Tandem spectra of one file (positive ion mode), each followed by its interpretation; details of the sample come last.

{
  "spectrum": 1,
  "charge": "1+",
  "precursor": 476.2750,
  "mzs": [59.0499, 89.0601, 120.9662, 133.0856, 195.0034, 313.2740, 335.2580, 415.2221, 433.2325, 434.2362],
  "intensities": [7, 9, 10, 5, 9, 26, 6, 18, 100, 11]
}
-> Tentative: LPE 16:0 (C21H44NO7P, [M+Na]+). Observed at 1569 s.
Peak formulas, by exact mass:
433.2325 = C19H39NaO7P+
415.2221 = C19H37NaO6P+
313.2740 = C19H37O3+
195.0034 = C3H9NaO6P+

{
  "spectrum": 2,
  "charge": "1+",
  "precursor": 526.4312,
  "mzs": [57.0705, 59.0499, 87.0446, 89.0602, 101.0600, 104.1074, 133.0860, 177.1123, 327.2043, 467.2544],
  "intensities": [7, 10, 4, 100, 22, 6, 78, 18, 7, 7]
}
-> Ion C27H60NO8+, likely [M+NH4]+ of C27H56O8; structure open. (p = 0.95). Observed at 1501 s.
Candidates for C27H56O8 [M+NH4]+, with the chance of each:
0.19 CCCCCCCCCCCCCOCCOCCOCCOCCOCCOCCOCCO
0.10 CCCCCCCCCCCC(C)OCCOCCOCCOCCOCCOCCOCCO (in silico)
0.71 other
Peak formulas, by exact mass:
101.0600 = C5H9O2+
59.0499 = C3H7O+
57.0705 = C4H9+

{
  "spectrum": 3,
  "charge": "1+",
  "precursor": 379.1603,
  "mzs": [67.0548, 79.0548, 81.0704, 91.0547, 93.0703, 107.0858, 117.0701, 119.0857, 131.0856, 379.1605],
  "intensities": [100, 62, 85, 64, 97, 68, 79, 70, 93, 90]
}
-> Level 4: C16H27O10+. Observed at 1755 s.
Peak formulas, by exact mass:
379.1605 = C16H27O10+ (precursor)
131.0856 = C10H11+
119.0857 = C9H11+
117.0701 = C9H9+
107.0858 = C8H11+
93.0703 = C7H9+
91.0547 = C7H7+
81.0704 = C6H9+
79.0548 = C6H7+
67.0548 = C5H7+

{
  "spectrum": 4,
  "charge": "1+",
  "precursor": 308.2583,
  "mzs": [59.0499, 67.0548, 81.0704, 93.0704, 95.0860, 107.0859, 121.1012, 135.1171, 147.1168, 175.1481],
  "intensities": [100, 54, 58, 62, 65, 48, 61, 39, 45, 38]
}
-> The ion is C19H34NO2+. (p = 1.00). Observed at 1778 s.
Peak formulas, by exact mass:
175.1481 = C13H19+
147.1168 = C11H15+
135.1171 = C10H15+
121.1012 = C9H13+
107.0859 = C8H11+
95.0860 = C7H11+
93.0704 = C7H9+
81.0704 = C6H9+
67.0548 = C5H7+
59.0499 = C3H7O+

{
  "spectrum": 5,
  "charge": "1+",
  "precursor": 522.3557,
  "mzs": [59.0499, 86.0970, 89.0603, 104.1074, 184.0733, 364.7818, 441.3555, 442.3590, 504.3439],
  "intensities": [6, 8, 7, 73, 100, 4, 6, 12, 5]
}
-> Fragments are those of a lysophosphatidylcholine. Mass fits LPC 18:1, C26H52NO7P, as [M+H]+. Observed at 1715 s.
Peak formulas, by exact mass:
184.0733 = C5H15NO4P+
104.1074 = C5H14NO+
86.0970 = C5H12N+
59.0499 = C3H7O+

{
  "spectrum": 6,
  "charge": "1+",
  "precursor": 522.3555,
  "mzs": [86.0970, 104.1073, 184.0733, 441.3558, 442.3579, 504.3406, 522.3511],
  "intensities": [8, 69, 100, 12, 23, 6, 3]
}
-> Lipid: LPC 18:1 (C26H52NO7P, [M+H]+). Observed at 1682 s.
Peak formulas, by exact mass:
522.3511 = C26H53NO7P+ (precursor)
184.0733 = C5H15NO4P+
104.1073 = C5H14NO+
86.0970 = C5H12N+

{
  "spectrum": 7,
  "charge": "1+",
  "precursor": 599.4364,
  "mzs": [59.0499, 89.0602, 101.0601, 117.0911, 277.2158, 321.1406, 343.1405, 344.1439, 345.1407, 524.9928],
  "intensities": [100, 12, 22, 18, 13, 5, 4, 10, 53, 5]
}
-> [M+H]+ of C30H62O11: PPG (10), CC(O)COC(C)COC(C)COC(C)COC(C)COC(C)COC(C)COC(C)COC(C)COC(C)CO, or an isomer much like it. (p = 0.92). Observed at 1638 s.
Candidates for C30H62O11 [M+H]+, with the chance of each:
0.35 PPG (10), CC(O)COC(C)COC(C)COC(C)COC(C)COC(C)COC(C)COC(C)COC(C)COC(C)CO
0.04 CC(O)COC(C)COC(C)COC(C)COC(C)COCC(C)OCC(C)OCC(C)OCC(C)OCC(C)O
0.61 other
Peak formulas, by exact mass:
345.1407 = C12H25O11+
117.0911 = C6H13O2+
101.0601 = C5H9O2+
89.0602 = C4H9O2+
59.0499 = C3H7O+

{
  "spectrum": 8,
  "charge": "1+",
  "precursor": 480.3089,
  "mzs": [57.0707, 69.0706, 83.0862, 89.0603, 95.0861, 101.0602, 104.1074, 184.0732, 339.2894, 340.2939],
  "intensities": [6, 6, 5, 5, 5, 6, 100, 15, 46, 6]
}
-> The ion is C23H47NO7P+. (p = 1.00). Observed at 1548 s.
Peak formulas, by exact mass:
339.2894 = C21H39O3+
184.0732 = C5H15NO4P+
104.1074 = C5H14NO+
101.0602 = C5H9O2+
95.0861 = C7H11+
89.0603 = C4H9O2+
83.0862 = C6H11+
69.0706 = C5H9+
57.0707 = C4H9+

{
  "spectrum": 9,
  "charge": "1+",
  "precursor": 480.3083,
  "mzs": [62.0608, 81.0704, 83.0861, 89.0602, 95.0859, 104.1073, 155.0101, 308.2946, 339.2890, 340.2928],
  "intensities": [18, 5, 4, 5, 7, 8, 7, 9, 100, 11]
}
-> Fragments are those of a lysophosphatidylethanolamine. Mass fits LPE 18:1, C23H46NO7P, as [M+H]+. Observed at 1705 s.
Peak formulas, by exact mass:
155.0101 = C3H8O5P+
95.0859 = C7H11+
89.0602 = C4H9O2+
83.0861 = C6H11+
81.0704 = C6H9+
62.0608 = C2H8NO+

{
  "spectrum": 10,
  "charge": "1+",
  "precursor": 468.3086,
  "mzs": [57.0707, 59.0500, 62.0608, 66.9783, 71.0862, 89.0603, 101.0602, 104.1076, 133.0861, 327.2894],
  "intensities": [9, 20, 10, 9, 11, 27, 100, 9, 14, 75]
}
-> LPE 17:0, C22H46NO7P, [M+H]+; lysophosphatidylethanolamine by its class-specific fragments. Observed at 1781 s.
Peak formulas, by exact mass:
327.2894 = C20H39O3+
133.0861 = C6H13O3+
101.0602 = C5H9O2+
89.0603 = C4H9O2+
71.0862 = C5H11+
62.0608 = C2H8NO+
59.0500 = C3H7O+
57.0707 = C4H9+

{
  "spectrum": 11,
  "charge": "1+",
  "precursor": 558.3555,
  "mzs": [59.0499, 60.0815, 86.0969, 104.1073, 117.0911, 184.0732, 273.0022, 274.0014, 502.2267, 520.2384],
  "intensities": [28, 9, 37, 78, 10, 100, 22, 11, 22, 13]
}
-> Lipid: LPC 21:4 (C29H52NO7P, [M+H]+). Observed at 1422 s.
Peak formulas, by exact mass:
184.0732 = C5H15NO4P+
117.0911 = C6H13O2+
104.1073 = C5H14NO+
86.0969 = C5H12N+
60.0815 = C3H10N+
59.0499 = C3H7O+

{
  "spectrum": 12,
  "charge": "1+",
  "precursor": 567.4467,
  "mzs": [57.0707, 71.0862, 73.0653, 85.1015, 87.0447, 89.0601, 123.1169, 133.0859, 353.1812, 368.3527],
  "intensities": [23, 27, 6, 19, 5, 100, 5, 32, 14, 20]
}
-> Ion C30H63O9+, likely [M+H]+ of C30H62O9; structure open. (p = 0.96). Observed at 1823 s.
Candidates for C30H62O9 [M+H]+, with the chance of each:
0.51 CCCCCCCCCCCCCCOCCOCCOCCOCCOCCOCCOCCOCCO
0.49 other
Peak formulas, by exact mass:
133.0859 = C6H13O3+
123.1169 = C9H15+
89.0601 = C4H9O2+
87.0447 = C4H7O2+
85.1015 = C6H13+
73.0653 = C4H9O+
71.0862 = C5H11+
57.0707 = C4H9+

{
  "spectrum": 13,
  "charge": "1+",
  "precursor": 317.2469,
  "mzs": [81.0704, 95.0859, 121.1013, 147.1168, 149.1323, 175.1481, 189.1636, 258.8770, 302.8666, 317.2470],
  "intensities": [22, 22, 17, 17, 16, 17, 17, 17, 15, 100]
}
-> The ion is C21H33O2+. (p = 1.00). Observed at 1754 s.
Peak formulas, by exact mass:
317.2470 = C21H33O2+ (precursor)
189.1636 = C14H21+
175.1481 = C13H19+
149.1323 = C11H17+
147.1168 = C11H15+
121.1013 = C9H13+
95.0859 = C7H11+
81.0704 = C6H9+

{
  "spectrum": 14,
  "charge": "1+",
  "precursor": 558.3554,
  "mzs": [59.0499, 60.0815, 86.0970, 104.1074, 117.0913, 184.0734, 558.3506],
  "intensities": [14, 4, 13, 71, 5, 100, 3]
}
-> [M+H]+ of LPC 21:4, C29H52NO7P (rule-based lipid annotation). Observed at 1506 s.
Peak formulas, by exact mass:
558.3506 = C29H53NO7P+ (precursor)
184.0734 = C5H15NO4P+
117.0913 = C6H13O2+
104.1074 = C5H14NO+
86.0970 = C5H12N+
59.0499 = C3H7O+

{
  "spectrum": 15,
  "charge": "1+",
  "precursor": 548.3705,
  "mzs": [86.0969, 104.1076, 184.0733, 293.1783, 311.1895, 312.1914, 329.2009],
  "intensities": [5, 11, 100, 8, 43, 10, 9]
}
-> Fragments are those of a lysophosphatidylcholine. Mass fits LPC 20:2, C28H54NO7P, as [M+H]+. Observed at 1611 s.
Peak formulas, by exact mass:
184.0733 = C5H15NO4P+
104.1076 = C5H14NO+
86.0969 = C5H12N+

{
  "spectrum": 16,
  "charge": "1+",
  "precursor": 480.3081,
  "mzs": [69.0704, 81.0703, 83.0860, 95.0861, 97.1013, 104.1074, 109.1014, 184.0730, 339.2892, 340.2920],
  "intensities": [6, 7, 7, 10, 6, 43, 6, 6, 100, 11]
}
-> The ion is C23H47NO7P+. (p = 1.00). Observed at 1613 s.
Peak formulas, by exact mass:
339.2892 = C21H39O3+
184.0730 = C5H15NO4P+
109.1014 = C8H13+
104.1074 = C5H14NO+
97.1013 = C7H13+
95.0861 = C7H11+
83.0860 = C6H11+
81.0703 = C6H9+
69.0704 = C5H9+

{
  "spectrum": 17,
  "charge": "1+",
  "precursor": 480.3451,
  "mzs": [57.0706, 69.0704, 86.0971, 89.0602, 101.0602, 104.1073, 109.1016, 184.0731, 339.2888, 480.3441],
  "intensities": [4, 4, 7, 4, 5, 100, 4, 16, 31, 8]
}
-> Ion C24H51NO6P+, likely [M+H]+ of C24H50NO6P; structure open. (p = 0.97). Observed at 1535 s.
Peak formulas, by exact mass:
480.3441 = C24H51NO6P+ (precursor)
184.0731 = C5H15NO4P+
109.1016 = C8H13+
104.1073 = C5H14NO+
101.0602 = C5H9O2+
86.0971 = C5H12N+
69.0704 = C5H9+

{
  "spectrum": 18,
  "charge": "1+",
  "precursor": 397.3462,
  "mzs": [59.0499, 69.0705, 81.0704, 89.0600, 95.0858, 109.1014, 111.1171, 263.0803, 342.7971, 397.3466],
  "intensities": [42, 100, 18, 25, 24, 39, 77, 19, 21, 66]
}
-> The ion is C28H45O+. (p = 1.00). Observed at 1555 s.
Peak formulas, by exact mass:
397.3466 = C28H45O+ (precursor)
111.1171 = C8H15+
109.1014 = C8H13+
95.0858 = C7H11+
81.0704 = C6H9+
69.0705 = C5H9+
59.0499 = C3H7O+

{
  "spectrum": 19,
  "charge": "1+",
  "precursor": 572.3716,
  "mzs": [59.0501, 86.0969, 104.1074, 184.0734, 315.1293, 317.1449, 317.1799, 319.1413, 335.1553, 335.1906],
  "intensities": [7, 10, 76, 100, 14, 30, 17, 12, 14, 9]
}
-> LPC 22:4, C30H54NO7P, [M+H]+; lysophosphatidylcholine by its class-specific fragments. Observed at 1638 s.
Peak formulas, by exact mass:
184.0734 = C5H15NO4P+
104.1074 = C5H14NO+
86.0969 = C5H12N+
59.0501 = C3H7O+

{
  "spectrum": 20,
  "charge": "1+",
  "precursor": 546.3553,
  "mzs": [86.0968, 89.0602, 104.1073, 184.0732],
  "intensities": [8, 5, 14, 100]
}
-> Lipid: LPC 20:3 (C28H52NO7P, [M+H]+). Observed at 1420 s.
Peak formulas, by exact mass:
184.0732 = C5H15NO4P+
104.1073 = C5H14NO+
86.0968 = C5H12N+

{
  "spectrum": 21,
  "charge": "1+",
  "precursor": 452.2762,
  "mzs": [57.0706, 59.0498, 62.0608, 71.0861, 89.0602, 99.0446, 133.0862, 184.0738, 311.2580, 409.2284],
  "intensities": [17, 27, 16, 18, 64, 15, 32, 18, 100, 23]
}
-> The ion is C21H43NO7P+. (p = 0.99). Observed at 1766 s.
Peak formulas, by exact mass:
311.2580 = C19H35O3+
184.0738 = C5H15NO4P+
133.0862 = C6H13O3+
99.0446 = C5H7O2+
89.0602 = C4H9O2+
71.0861 = C5H11+
62.0608 = C2H8NO+
59.0498 = C3H7O+
57.0706 = C4H9+

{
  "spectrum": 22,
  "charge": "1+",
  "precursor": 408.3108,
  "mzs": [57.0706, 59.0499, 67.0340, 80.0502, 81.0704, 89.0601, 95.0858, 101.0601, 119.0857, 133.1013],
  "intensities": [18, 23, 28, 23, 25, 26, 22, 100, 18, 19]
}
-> The ion is C24H42NO4+. (p = 1.00). Observed at 1525 s.
Peak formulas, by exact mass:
133.1013 = C10H13+
119.0857 = C9H11+
101.0601 = C5H9O2+
95.0858 = C7H11+
81.0704 = C6H9+
59.0499 = C3H7O+
57.0706 = C4H9+

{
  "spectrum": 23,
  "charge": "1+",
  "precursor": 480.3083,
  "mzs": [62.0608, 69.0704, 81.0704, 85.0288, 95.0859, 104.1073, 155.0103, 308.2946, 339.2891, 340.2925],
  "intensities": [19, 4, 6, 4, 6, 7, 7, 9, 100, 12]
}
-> Level 3: LPE 18:1 | C23H46NO7P | [M+H]+. The chain is known only by its carbons and double bonds. Observed at 1733 s.
Peak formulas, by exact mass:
155.0103 = C3H8O5P+
95.0859 = C7H11+
85.0288 = C4H5O2+
81.0704 = C6H9+
69.0704 = C5H9+
62.0608 = C2H8NO+

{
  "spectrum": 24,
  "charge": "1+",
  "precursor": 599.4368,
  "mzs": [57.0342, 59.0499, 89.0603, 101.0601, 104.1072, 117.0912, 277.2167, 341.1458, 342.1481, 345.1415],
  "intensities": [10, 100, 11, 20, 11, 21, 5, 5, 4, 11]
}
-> [M+H]+ of C30H62O11: PPG (10), CC(O)COC(C)COC(C)COC(C)COC(C)COC(C)COC(C)COC(C)COC(C)COC(C)CO, or an isomer much like it. (p = 0.92). Observed at 1598 s.
Candidates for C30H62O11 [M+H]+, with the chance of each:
0.35 PPG (10), CC(O)COC(C)COC(C)COC(C)COC(C)COC(C)COC(C)COC(C)COC(C)COC(C)CO
0.04 CC(O)COC(C)COC(C)COC(C)COC(C)COCC(C)OCC(C)OCC(C)OCC(C)OCC(C)O
0.61 other
Peak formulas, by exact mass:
277.2167 = C18H29O2+
117.0912 = C6H13O2+
101.0601 = C5H9O2+
89.0603 = C4H9O2+
59.0499 = C3H7O+
57.0342 = C3H5O+

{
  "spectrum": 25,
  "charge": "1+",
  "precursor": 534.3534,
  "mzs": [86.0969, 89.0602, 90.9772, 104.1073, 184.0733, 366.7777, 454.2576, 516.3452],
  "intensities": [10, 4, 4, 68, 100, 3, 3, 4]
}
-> Lipid: LPC 19:2 (C27H52NO7P, [M+H]+). Double-bond position and branching are not determined. Observed at 1521 s.
Peak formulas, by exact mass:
184.0733 = C5H15NO4P+
104.1073 = C5H14NO+
86.0969 = C5H12N+

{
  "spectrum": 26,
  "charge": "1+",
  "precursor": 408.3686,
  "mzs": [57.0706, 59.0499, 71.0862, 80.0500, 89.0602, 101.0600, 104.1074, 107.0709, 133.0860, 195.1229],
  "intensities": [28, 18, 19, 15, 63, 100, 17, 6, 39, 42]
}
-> Ion C22H50NO5+, likely [M+NH4]+ of C22H46O5; structure open. Class: Organooxygen compounds. (p = 0.90). Observed at 1652 s.
Candidates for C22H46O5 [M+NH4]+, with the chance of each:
0.45 2-[2-[2-(2-tetradecoxyethoxy)ethoxy]ethoxy]ethanol, CCCCCCCCCCCCCCOCCOCCOCCOCCO
0.55 other
Peak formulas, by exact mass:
195.1229 = C8H19O5+
107.0709 = C4H11O3+
101.0600 = C5H9O2+
71.0862 = C5H11+
59.0499 = C3H7O+
57.0706 = C4H9+

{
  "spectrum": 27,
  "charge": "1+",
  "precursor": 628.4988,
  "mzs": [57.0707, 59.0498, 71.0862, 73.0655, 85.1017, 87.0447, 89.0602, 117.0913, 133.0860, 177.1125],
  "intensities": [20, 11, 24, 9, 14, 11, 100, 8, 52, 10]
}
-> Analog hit: Polidocanol | CCCCCCCCCCCCOCCOCCOCCOCCOCCOCCOCCOCCOCCO | [M+NH4]+ | delta +28.0313 | +C2H4. Likely C32H66O10, observed as [M+NH4]+. Reads as C2H4 more (chain two carbons longer, or two methyls). The scaffold is a hypothesis. Observed at 1820 s.
Peak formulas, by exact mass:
177.1125 = C8H17O4+
133.0860 = C6H13O3+
117.0913 = C6H13O2+
89.0602 = C4H9O2+
87.0447 = C4H7O2+
85.1017 = C6H13+
73.0655 = C4H9O+
71.0862 = C5H11+
57.0707 = C4H9+

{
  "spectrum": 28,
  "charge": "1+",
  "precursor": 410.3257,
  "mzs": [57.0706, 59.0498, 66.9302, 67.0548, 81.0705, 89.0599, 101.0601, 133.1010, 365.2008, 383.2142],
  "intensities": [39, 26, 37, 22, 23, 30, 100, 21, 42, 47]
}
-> Ion C24H44NO4+, likely [M+NH4]+ of C24H40O4; structure open. (p = 0.92). Observed at 1757 s.
Peak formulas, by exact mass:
133.1010 = C10H13+
101.0601 = C5H9O2+
81.0705 = C6H9+
67.0548 = C5H7+
59.0498 = C3H7O+
57.0706 = C4H9+

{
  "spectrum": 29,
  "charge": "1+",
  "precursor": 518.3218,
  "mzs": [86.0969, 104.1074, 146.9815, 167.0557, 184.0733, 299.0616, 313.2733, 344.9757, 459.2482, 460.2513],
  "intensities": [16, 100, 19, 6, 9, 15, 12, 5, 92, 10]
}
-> LPC 16:0, C24H50NO7P, [M+Na]+ (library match). Observed at 1470 s.
Peak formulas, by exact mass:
459.2482 = C21H41NaO7P+
146.9815 = C2H5NaO4P+
104.1074 = C5H14NO+
86.0969 = C5H12N+

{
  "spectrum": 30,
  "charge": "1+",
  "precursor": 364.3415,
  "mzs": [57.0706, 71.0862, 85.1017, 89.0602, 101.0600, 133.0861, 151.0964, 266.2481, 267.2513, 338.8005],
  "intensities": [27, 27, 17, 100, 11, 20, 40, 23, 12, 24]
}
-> The ion is C20H46NO4+. (p = 0.99). Observed at 1768 s.
Peak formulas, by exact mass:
266.2481 = C17H32NO+
151.0964 = C6H15O4+
101.0600 = C5H9O2+
85.1017 = C6H13+
71.0862 = C5H11+
57.0706 = C4H9+

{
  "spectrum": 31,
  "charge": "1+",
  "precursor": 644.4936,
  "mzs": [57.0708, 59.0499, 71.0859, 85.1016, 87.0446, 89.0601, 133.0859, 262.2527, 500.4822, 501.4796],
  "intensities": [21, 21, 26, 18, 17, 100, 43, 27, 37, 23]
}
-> The ion is C32H70NO11+. (p = 0.99). Observed at 1411 s.
Peak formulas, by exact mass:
262.2527 = C18H32N+
133.0859 = C6H13O3+
89.0601 = C4H9O2+
87.0446 = C4H7O2+
85.1016 = C6H13+
71.0859 = C5H11+
59.0499 = C3H7O+
57.0708 = C4H9+

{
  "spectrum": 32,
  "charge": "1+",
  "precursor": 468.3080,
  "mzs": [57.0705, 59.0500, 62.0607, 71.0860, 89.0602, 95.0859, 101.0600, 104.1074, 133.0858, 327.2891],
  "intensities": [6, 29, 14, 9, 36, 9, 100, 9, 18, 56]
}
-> Lipid: LPE 17:0 (C22H46NO7P, [M+H]+). Branching and the place of the chain on the backbone are not determined. Observed at 1756 s.
Peak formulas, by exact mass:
133.0858 = C6H13O3+
101.0600 = C5H9O2+
95.0859 = C7H11+
89.0602 = C4H9O2+
71.0860 = C5H11+
62.0607 = C2H8NO+
59.0500 = C3H7O+
57.0705 = C4H9+

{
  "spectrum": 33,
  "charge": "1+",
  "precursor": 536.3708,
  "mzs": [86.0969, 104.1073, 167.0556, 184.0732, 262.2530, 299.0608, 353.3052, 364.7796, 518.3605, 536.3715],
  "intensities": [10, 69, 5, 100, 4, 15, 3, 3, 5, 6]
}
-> lysophosphatidylcholine; LPC 19:1; C27H54NO7P; [M+H]+. Observed at 1745 s.
Peak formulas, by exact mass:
536.3715 = C27H55NO7P+ (precursor)
518.3605 = C27H53NO6P+
184.0732 = C5H15NO4P+
104.1073 = C5H14NO+
86.0969 = C5H12N+

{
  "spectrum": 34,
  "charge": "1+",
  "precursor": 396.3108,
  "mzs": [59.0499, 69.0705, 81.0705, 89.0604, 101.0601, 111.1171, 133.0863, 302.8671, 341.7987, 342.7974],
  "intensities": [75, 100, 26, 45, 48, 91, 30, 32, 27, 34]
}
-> Ion C23H42NO4+, likely [M+NH4]+ of C23H38O4; structure open. (p = 0.97). Observed at 1505 s.
Peak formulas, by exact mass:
111.1171 = C8H15+
101.0601 = C5H9O2+
81.0705 = C6H9+
69.0705 = C5H9+
59.0499 = C3H7O+

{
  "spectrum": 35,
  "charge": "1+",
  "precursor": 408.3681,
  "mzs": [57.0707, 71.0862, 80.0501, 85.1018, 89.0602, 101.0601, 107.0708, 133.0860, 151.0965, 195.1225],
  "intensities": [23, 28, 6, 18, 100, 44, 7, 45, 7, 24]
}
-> Ion C22H50NO5+, likely [M+NH4]+ of C22H46O5; structure open. (p = 0.91). Observed at 1775 s.
Candidates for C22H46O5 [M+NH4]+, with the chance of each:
0.45 2-[2-[2-(2-tetradecoxyethoxy)ethoxy]ethoxy]ethanol, CCCCCCCCCCCCCCOCCOCCOCCOCCO
0.55 other
Peak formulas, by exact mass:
195.1225 = C8H19O5+
151.0965 = C6H15O4+
107.0708 = C4H11O3+
101.0601 = C5H9O2+
85.1018 = C6H13+
71.0862 = C5H11+
57.0707 = C4H9+

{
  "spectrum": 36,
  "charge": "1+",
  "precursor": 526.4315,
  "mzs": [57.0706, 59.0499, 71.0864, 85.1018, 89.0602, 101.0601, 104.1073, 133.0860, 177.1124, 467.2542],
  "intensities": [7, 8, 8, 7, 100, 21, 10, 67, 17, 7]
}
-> Ion C27H60NO8+, likely [M+NH4]+ of C27H56O8; structure open. Class: Organooxygen compounds. (p = 0.94). Observed at 1476 s.
Candidates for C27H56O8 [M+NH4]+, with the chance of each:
0.19 CCCCCCCCCCCCCOCCOCCOCCOCCOCCOCCOCCO
0.10 CCCCCCCCCCCC(C)OCCOCCOCCOCCOCCOCCOCCO (in silico)
0.71 other
Peak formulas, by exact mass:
101.0601 = C5H9O2+
85.1018 = C6H13+
71.0864 = C5H11+
59.0499 = C3H7O+
57.0706 = C4H9+

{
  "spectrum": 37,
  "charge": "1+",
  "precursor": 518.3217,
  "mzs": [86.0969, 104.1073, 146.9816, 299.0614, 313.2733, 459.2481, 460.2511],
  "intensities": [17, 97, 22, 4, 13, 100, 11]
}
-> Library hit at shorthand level: LPC 16:0 | C24H50NO7P | [M+Na]+. Observed at 1448 s.
Peak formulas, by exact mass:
459.2481 = C21H41NaO7P+
146.9816 = C2H5NaO4P+
104.1073 = C5H14NO+
86.0969 = C5H12N+

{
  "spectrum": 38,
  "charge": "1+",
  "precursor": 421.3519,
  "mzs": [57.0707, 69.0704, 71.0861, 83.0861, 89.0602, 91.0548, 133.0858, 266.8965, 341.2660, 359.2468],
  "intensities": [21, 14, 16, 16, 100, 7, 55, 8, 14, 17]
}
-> Ion C23H49O6+, likely [M+H]+ of C23H48O6; structure open. Class: Organooxygen compounds. (p = 0.98). Observed at 1473 s.
Candidates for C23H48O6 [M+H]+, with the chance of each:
0.30 2-[2-[2-[2-(2-tridecoxyethoxy)ethoxy]ethoxy]ethoxy]ethanol, CCCCCCCCCCCCCOCCOCCOCCOCCOCCO
0.14 CC(C)CCCCCCCCCCOCCOCCOCCOCCOCCO
0.56 other
Peak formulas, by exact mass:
91.0548 = C7H7+
83.0861 = C6H11+
71.0861 = C5H11+
69.0704 = C5H9+
57.0707 = C4H9+

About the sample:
Source: Bathymodiolus childressi
MS platform: Q Exactive
Preparation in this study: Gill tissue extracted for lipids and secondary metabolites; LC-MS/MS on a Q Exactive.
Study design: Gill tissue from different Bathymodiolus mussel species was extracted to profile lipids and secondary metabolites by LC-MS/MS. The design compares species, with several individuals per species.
Material: gill tissue
Data set: Bathymodiolus comp
Repository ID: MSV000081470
